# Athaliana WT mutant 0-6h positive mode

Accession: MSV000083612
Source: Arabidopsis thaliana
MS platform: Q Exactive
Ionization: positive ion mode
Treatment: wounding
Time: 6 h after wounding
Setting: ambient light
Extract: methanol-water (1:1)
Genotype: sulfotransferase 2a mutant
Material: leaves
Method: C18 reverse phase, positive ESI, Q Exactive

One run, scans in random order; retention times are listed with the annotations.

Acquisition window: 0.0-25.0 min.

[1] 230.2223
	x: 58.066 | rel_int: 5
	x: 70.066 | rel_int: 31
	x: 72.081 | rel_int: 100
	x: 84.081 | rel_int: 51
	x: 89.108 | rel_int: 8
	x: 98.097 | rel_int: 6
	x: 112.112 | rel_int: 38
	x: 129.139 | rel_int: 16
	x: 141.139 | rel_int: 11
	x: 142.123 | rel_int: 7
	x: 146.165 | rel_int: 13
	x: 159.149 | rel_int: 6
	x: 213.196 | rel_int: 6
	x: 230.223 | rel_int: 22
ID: Ion C12H28N3O+, likely [M+H]+ of C12H27N3O; structure open. Estimated probability 0.96. Eluted at 2.1 min.
Fragment ions: 58.066 C3H8N+; 70.066 C4H8N+; 72.081 C4H10N+; 84.081 C5H10N+; 89.108 C4H13N2+; 98.097 C6H12N+; 112.112 C7H14N+; 129.139 C7H17N2+; 141.139 C8H17N2+ loss of C4H11NO; 142.123 C8H16NO+ loss of C4H12N2; 146.165 C7H20N3+ loss of C5H8O; 159.149 C8H19N2O+ loss of C4H9N; 230.223 C12H28N3O+ precursor

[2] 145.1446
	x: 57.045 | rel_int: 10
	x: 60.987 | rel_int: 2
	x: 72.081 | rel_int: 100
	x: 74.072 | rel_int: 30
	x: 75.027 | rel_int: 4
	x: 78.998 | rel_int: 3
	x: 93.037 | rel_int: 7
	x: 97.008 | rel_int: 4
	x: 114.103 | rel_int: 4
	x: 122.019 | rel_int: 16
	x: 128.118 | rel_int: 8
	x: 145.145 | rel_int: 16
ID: Ion C6H17N4+, likely [M+H]+ of C6H16N4; structure open. Class: Organonitrogen compounds. Estimated probability 0.99. Eluted at 2.2 min.
Fragment ions: 57.045 C2H5N2+ loss of C4H12N2; 72.081 C4H10N+ loss of C2H7N3; 114.103 C5H12N3+ loss of CH5N; 128.118 C6H14N3+ loss of NH3; 145.145 C6H17N4+ precursor
Ranked candidates for C6H16N4 [M+H]+: N6-Methylagmatine, CNC(=N)NCCCCN (0.15); something else (0.85)

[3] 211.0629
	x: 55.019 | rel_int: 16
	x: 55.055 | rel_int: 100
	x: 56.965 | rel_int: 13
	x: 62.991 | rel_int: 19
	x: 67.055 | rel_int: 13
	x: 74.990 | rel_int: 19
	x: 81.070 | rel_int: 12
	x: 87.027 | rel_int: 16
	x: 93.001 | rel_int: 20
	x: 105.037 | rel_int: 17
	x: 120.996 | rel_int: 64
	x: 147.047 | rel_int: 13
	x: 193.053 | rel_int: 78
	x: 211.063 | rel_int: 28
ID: Ion C7H15O5S+, likely [M+H]+ of C7H14O5S; structure open. Estimated probability 0.94. Eluted at 4.6 min.
Fragment ions: 55.019 C3H3O+; 55.055 C4H7+; 62.991 CH3OS+; 67.055 C5H7+; 74.990 C2H3OS+; 81.070 C6H9+; 87.027 C4H7S+; 93.001 C2H5O2S+; 105.037 C4H9OS+; 120.996 C3H5O3S+ loss of C4H10O2; 147.047 C6H11O2S+ loss of CH2O2 + H2O; 193.053 C7H13O4S+ loss of H2O; 211.063 C7H15O5S+ precursor

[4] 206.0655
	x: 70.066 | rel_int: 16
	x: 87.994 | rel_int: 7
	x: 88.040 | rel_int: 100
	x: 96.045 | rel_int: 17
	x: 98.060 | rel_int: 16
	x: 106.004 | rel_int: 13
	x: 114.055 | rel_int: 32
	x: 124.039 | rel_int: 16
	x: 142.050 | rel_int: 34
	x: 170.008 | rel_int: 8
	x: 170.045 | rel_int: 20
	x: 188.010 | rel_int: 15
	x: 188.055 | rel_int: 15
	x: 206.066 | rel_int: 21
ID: Ion C7H12NO6+, likely [M+H]+ of C7H11NO6; structure open. Estimated probability 0.98. Eluted at 4.8 min.
Fragment ions: 70.066 C4H8N+; 88.040 C3H6NO2+; 96.045 C5H6NO+; 98.060 C5H8NO+; 114.055 C5H8NO2+ loss of C2H4O4; 124.039 C6H6NO2+ loss of CH6O4; 142.050 C6H8NO3+ loss of CH2O2 + H2O; 170.045 C7H8NO4+ loss of 2 H2O; 188.055 C7H10NO5+ loss of H2O; 206.066 C7H12NO6+ precursor
Ranked candidates for C7H11NO6 [M+H]+: CC(N)(C(=O)O)C(CC(=O)O)C(=O)O (in silico) (0.09); 4-aminobutane-1,1,4-tricarboxylic acid, NC(CCC(C(=O)O)C(=O)O)C(=O)O (0.04); something else (0.87)

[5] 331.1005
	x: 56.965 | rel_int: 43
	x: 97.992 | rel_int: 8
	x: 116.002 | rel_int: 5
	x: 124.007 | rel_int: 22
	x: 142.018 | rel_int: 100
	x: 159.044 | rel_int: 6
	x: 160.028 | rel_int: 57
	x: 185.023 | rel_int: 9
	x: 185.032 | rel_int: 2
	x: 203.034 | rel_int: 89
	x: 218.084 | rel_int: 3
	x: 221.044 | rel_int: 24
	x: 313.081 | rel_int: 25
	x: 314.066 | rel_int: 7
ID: Composition C10H20KN4O6+; not identified further. Another ion of the same compound would help confirm this. Estimated probability 0.93. Eluted at 2.2 min.
Fragment ions: 160.028 C6H7KN3+; 185.023 C7H6KN4+; 203.034 C7H8KN4O+; 221.044 C7H10KN4O2+
